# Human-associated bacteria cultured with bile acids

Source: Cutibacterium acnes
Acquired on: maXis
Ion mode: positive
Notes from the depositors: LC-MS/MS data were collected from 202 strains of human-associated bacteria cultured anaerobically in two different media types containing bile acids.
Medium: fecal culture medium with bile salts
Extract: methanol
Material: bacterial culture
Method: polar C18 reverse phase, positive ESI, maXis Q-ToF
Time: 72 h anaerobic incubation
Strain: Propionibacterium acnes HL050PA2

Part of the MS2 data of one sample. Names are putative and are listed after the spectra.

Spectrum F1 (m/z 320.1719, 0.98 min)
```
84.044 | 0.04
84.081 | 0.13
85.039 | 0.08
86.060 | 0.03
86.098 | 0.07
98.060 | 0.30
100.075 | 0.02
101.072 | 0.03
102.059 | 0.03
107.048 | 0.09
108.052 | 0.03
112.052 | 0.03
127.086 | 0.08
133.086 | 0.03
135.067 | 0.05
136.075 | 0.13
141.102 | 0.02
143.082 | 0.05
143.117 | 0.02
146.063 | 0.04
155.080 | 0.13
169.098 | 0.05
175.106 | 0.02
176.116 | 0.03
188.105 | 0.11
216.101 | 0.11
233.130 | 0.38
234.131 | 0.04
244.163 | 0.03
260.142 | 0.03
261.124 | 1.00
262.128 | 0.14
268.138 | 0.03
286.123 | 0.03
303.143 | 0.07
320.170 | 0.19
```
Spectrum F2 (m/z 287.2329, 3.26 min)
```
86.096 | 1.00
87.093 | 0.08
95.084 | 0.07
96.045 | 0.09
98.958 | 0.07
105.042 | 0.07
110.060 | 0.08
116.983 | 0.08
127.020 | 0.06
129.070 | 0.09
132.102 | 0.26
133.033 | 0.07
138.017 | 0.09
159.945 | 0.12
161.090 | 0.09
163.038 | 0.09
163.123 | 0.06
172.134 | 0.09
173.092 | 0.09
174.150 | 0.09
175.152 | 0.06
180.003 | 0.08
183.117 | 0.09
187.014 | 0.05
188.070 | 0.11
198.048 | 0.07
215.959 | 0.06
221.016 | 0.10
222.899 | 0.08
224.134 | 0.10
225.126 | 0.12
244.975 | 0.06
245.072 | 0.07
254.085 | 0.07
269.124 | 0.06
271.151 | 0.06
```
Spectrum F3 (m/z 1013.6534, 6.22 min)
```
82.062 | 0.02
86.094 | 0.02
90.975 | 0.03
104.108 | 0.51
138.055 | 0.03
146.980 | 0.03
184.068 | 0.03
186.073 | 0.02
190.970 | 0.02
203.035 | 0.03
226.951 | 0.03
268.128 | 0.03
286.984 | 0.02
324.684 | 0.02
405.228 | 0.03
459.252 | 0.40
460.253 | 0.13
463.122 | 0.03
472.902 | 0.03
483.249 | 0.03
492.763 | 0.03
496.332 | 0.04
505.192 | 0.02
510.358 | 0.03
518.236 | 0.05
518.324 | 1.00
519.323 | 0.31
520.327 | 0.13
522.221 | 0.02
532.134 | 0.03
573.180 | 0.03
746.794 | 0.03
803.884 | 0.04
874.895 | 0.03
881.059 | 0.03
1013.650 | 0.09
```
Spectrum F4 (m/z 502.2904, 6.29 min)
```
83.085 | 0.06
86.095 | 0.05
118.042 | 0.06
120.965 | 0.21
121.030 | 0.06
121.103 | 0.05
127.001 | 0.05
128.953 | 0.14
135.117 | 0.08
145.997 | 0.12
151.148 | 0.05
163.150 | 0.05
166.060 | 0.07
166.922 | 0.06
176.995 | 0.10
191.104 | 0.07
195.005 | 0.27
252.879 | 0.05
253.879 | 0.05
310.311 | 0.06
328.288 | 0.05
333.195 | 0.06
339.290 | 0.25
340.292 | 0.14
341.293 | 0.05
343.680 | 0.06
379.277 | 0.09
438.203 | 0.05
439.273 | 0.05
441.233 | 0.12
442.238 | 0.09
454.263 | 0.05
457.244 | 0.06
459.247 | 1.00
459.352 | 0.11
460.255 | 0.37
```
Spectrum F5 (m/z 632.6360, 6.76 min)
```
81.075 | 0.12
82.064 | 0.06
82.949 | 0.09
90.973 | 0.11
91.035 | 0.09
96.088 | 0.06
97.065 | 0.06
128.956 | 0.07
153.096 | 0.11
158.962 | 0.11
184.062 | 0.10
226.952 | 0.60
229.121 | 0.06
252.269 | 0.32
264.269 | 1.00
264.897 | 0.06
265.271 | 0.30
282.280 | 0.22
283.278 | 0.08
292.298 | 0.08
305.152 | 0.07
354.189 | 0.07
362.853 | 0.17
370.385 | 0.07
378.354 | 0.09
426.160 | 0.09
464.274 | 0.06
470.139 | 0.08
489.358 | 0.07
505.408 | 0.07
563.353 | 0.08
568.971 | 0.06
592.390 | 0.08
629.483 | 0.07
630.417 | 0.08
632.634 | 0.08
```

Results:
F1 (320.1719): Ion C15H22N5O3+, likely [M+H]+ of C15H21N5O3; structure open.
Fragment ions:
320.170 = C15H22N5O3+ precursor
261.124 = C14H17N2O3+ loss of CH5N3
216.101 = C13H14NO2+
188.105 = C10H12N4+•
143.082 = C6H11N2O2+
136.075 = C6H8N4+•
127.086 = C6H11N2O+
98.060 = C5H8NO+
85.039 = C3H5N2O+
84.081 = C5H10N+
Possible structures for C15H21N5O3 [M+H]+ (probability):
0.45 N=C(N)NCCCC1NC(=O)C(Cc2ccc(O)cc2)NC1=O
0.55 not listed
F2 (287.2329): The ion is C15H31N2O3+. (p = 0.93).
Fragment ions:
173.092 = C7H13N2O3+
132.102 = C6H14NO2+
129.070 = C10H9+
110.060 = C6H8NO+
86.096 = C5H12N+
Possible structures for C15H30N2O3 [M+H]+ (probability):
0.23 CCC(C)C(NC(=O)NC(C)CCCC(C)C)C(=O)O
0.14 4-methyl-2-(octan-2-ylcarbamoylamino)pentanoic acid, CCCCCCC(C)NC(=O)NC(CC(C)C)C(=O)O
0.09 4-methyl-2-(octylcarbamoylamino)pentanoic acid, CCCCCCCCNC(=O)NC(CC(C)C)C(=O)O
0.04 2-(2-ethylhexylcarbamoylamino)-4-methylpentanoic acid, CCCCC(CC)CNC(=O)NC(CC(C)C)C(=O)O
0.50 not listed
F3 (1013.6534): The ion is C48H100N2NaO14P2+. (p = 0.99).
Fragment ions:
1013.650 = C48H100N2NaO14P2+ precursor
104.108 = C5H14NO+
F4 (502.2904): Ion C23H46NNaO7P+, likely [M+Na]+ of C23H46NO7P; structure open.
Fragment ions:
459.247 = C21H41NaO7P+ loss of C2H5N
339.290 = C21H39O3+
310.311 = C20H40NO+
191.104 = C10H16NaO2+
151.148 = C11H19+
135.117 = C10H15+
127.001 = C3H4NaO4+
83.085 = C6H11+
F5 (632.6360): Fragments are those of a ceramide. Mass fits Cer 18:1;O2/24:0, C42H83NO3, as [M+H-H2O]+.
Fragment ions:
632.634 = C42H82NO2+ precursor
264.269 = C18H34N+
252.269 = C17H34N+
97.065 = C6H9O+
82.064 = C5H8N+
